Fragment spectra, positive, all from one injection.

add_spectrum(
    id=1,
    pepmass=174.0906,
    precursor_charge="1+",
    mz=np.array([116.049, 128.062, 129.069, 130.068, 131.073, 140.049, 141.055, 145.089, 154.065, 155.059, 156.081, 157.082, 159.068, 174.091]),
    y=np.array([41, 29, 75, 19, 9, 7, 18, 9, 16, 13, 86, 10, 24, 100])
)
C11H12NO+; most likely C11H11NO as [M+H]+. No structure assigned. Class: Quinolines and derivatives. tR 4.4 min.
Assigned peaks: m/z 174.091 C11H12NO+ precursor; m/z 159.068 C10H9NO+•; m/z 156.081 C11H10N+ (loss of H2O); m/z 145.089 C10H11N+•; m/z 140.049 C10H6N+ (loss of CH6O); m/z 128.062 C10H8+•; m/z 116.049 C8H6N+ (loss of C3H6O)

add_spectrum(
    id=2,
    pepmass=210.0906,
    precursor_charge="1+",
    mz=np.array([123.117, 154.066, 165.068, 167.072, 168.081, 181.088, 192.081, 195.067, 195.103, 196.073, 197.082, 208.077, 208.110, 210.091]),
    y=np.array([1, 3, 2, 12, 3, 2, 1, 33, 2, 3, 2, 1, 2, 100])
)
Ion formula C14H12NO+; adduct and structure open. tR 4.9 min.
Assigned peaks: m/z 210.091 C14H12NO+ precursor; m/z 195.067 C13H9NO+•; m/z 168.081 C12H10N+ (loss of C2H2O); m/z 167.072 C12H9N+•; m/z 154.066 C11H8N+ (loss of C3H4O)

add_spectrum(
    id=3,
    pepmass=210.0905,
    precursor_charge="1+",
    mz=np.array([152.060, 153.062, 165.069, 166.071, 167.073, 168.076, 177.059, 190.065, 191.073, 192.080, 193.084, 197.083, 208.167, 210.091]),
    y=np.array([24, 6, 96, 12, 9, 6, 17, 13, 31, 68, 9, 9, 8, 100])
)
C14H12NO+; most likely C14H11NO as [M+H]+. No structure assigned. tR 5.1 min.
Assigned peaks: m/z 210.091 C14H12NO+ precursor; m/z 192.080 C14H10N+ (loss of H2O); m/z 191.073 C14H9N+•; m/z 165.069 C13H9+ (loss of CH3NO)

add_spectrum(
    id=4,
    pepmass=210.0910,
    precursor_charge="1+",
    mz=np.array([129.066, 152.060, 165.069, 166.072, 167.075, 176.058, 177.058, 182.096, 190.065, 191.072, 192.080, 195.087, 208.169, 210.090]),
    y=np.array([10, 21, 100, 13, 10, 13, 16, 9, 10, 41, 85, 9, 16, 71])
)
C14H12NO+; most likely C14H11NO as [M+H]+. No structure assigned. tR 5.1 min.
Assigned peaks: m/z 210.090 C14H12NO+ precursor; m/z 192.080 C14H10N+ (loss of H2O); m/z 191.072 C14H9N+•; m/z 182.096 C13H12N+ (loss of CO); m/z 177.058 C13H7N+•; m/z 165.069 C13H9+ (loss of CH3NO)

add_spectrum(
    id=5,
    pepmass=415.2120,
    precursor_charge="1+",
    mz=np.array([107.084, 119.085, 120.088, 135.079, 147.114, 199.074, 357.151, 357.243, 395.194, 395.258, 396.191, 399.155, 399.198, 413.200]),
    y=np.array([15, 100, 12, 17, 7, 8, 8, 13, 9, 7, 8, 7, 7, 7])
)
Ion formula C24H31O6+; adduct and structure open. tR 6.3 min.
Assigned peaks: m/z 199.074 C13H11O2+; m/z 119.085 C9H11+

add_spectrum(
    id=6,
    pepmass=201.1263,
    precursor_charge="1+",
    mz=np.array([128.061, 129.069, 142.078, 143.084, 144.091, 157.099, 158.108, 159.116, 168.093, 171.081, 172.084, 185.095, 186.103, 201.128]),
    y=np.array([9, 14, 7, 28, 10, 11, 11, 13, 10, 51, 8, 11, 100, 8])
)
Ion formula C14H17O+; adduct and structure open. tR 6.4 min.
Candidates for C14H18O2 [M+H-H2O]+, with the chance of each: Pterosin B, Cc1cc2c(c(C)c1CCO)C(=O)C(C)C2 (19%); Cc1cc2c(c(C)c1CO)C(=O)C(C)(C)C2 (in silico) (7%); something else (74%)
Assigned peaks: m/z 201.128 C14H17O+ precursor; m/z 186.103 C13H14O+•; m/z 185.095 C13H13O+ (loss of CH4); m/z 171.081 C12H11O+ (loss of C2H6); m/z 159.116 C12H15+ (loss of C2H2O); m/z 158.108 C12H14+•; m/z 129.069 C10H9+ (loss of C4H8O)

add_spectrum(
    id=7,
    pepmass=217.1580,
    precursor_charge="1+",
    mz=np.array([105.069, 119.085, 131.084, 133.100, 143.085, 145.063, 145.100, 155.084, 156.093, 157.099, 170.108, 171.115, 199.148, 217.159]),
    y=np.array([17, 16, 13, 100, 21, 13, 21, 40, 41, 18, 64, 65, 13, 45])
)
Ion formula C15H21O+; adduct and structure open. tR 7.0 min.
Assigned peaks: m/z 217.159 C15H21O+ precursor; m/z 199.148 C15H19+ (loss of H2O); m/z 170.108 C13H14+•; m/z 156.093 C12H12+•; m/z 145.100 C11H13+ (loss of C4H8O); m/z 143.085 C11H11+ (loss of C4H10O); m/z 133.100 C10H13+ (loss of C5H8O); m/z 119.085 C9H11+ (loss of C6H10O); m/z 105.069 C8H9+ (loss of C7H12O)

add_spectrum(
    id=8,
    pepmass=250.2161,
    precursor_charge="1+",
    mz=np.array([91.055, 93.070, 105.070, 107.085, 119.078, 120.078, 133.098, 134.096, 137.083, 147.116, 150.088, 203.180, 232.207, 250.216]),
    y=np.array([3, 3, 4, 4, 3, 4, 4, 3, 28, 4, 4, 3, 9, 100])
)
Ion formula C16H28NO+; adduct and structure open. tR 7.1 min.
Assigned peaks: m/z 250.216 C16H28NO+ precursor; m/z 232.207 C16H26N+ (loss of H2O); m/z 203.180 C15H23+ (loss of CH5NO); m/z 147.116 C11H15+ (loss of C5H13NO); m/z 137.083 C8H11NO+•; m/z 134.096 C9H12N+ (loss of C7H16O); m/z 107.085 C8H11+ (loss of C8H17NO); m/z 105.070 C8H9+ (loss of C8H19NO); m/z 93.070 C7H9+ (loss of C9H19NO)

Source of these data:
Source given for the study: food metagenome
Acquired on: maXis
Preparation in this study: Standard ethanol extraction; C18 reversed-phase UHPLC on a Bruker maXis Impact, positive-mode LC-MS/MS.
Extract: ethanol
Material: black soil amendment
Method: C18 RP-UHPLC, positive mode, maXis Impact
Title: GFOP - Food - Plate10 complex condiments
